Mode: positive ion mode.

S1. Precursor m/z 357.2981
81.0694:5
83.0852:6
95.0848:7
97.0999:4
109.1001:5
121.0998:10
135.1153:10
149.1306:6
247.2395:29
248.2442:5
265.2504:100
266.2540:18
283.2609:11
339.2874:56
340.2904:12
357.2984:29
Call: C21H40O4, seen as [M+H]+: MG 18:1. The chain is known only by its carbons and double bonds. Eluted at 9.8 min.
Peaks:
- 81.0694 C6H9+
- 83.0852 C6H11+
- 95.0848 C7H11+
- 97.0999 C7H13+
- 109.1001 C8H13+
- 121.0998 C9H13+
- 135.1153 C10H15+
- 149.1306 C11H17+
- 247.2395 C18H31+ (loss of C3H10O4)
- 265.2504 C18H33O+ (loss of C3H8O3)
- 283.2609 C18H35O2+ (loss of C3H6O2)
- 339.2874 C21H39O3+ (loss of H2O)
- 357.2984 C21H41O4+ precursor

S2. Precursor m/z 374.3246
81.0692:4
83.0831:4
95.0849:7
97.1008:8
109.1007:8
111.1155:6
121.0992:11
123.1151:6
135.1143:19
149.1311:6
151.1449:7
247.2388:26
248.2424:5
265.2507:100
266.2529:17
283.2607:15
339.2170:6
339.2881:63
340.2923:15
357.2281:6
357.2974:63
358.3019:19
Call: [M+NH4]+ of MG 18:1, C21H40O4. (p = 0.93). Eluted at 9.8 min.
Peaks:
- 81.0692 C6H9+
- 95.0849 C7H11+
- 97.1008 C7H13+
- 109.1007 C8H13+
- 111.1155 C8H15+
- 121.0992 C9H13+
- 123.1151 C9H15+
- 135.1143 C10H15+
- 149.1311 C11H17+
- 247.2388 C18H31+ (loss of C3H13NO4)
- 265.2507 C18H33O+ (loss of C3H11NO3)
- 283.2607 C18H35O2+ (loss of C3H9NO2)
- 339.2881 C21H39O3+ (loss of H2O + NH3)
- 357.2974 C21H41O4+ (loss of NH3)

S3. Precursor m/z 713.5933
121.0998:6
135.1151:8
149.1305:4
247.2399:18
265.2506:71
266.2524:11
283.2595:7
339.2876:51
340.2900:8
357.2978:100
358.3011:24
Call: Composition C42H81O8+; not identified further. (p = 0.99). Eluted at 9.8 min.
Peaks:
- 121.0998 C9H13+
- 135.1151 C10H15+
- 149.1305 C11H17+
- 247.2399 C18H31+
- 265.2506 C18H33O+
- 283.2595 C18H35O2+
- 339.2876 C21H39O3+
- 357.2978 C21H41O4+

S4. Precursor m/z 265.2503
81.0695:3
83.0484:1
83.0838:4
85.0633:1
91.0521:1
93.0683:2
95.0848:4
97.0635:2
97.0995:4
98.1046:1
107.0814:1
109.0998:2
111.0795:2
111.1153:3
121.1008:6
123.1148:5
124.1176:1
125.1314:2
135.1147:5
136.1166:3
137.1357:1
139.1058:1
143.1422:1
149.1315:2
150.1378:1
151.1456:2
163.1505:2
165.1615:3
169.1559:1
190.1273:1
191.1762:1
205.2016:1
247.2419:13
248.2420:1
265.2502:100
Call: Composition C18H33O+; not identified further. Possibly formed in the source. (p = 1.00). Eluted at 9.9 min.
Peaks:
- 81.0695 C6H9+ (loss of C12H24O)
- 83.0484 C5H7O+ (loss of C13H26)
- 83.0838 C6H11+ (loss of C12H22O)
- 85.0633 C5H9O+ (loss of C13H24)
- 91.0521 C7H7+ (loss of C11H26O)
- 93.0683 C7H9+ (loss of C11H24O)
- 95.0848 C7H11+ (loss of C11H22O)
- 97.0635 C6H9O+ (loss of C12H24)
- 97.0995 C7H13+ (loss of C11H20O)
- 109.0998 C8H13+ (loss of C10H20O)
- 111.0795 C7H11O+ (loss of C11H22)
- 111.1153 C8H15+ (loss of C10H18O)
- 121.1008 C9H13+ (loss of C9H20O)
- 123.1148 C9H15+ (loss of C9H18O)
- 125.1314 C9H17+ (loss of C9H16O)
- 135.1147 C10H15+ (loss of C8H18O)
- 143.1422 C9H19O+ (loss of C9H14)
- 149.1315 C11H17+ (loss of C7H16O)
- 151.1456 C11H19+ (loss of C7H14O)
- 165.1615 C12H21+ (loss of C6H12O)
- 169.1559 C11H21O+ (loss of C7H12)
- 191.1762 C14H23+ (loss of C4H10O)
- 247.2419 C18H31+ (loss of H2O)
- 265.2502 C18H33O+ precursor

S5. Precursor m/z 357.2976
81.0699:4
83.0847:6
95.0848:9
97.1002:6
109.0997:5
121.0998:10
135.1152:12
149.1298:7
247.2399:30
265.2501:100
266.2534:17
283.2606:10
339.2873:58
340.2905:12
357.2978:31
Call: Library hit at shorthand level: MG 18:1 | C21H40O4 | [M+H]+. Co-elutes with S2, which gives this ion as a fragment: possibly formed in the source. Eluted at 9.9 min.
Peaks:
- 81.0699 C6H9+
- 83.0847 C6H11+
- 95.0848 C7H11+
- 97.1002 C7H13+
- 109.0997 C8H13+
- 121.0998 C9H13+
- 135.1152 C10H15+
- 149.1298 C11H17+
- 247.2399 C18H31+ (loss of C3H10O4)
- 265.2501 C18H33O+ (loss of C3H8O3)
- 283.2606 C18H35O2+ (loss of C3H6O2)
- 339.2873 C21H39O3+ (loss of H2O)
- 357.2978 C21H41O4+ precursor

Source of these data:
Organism or sample type: Mus musculus
Instrument: maXis
Health: obese only
Genotype: wild type
Antibiotics: none
Extract: ethanol-water (9:1)
Treatment: high-fat diet
Material: feces
Method: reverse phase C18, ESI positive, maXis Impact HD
Time: 6 months
Strain: C57Bl/6
Project: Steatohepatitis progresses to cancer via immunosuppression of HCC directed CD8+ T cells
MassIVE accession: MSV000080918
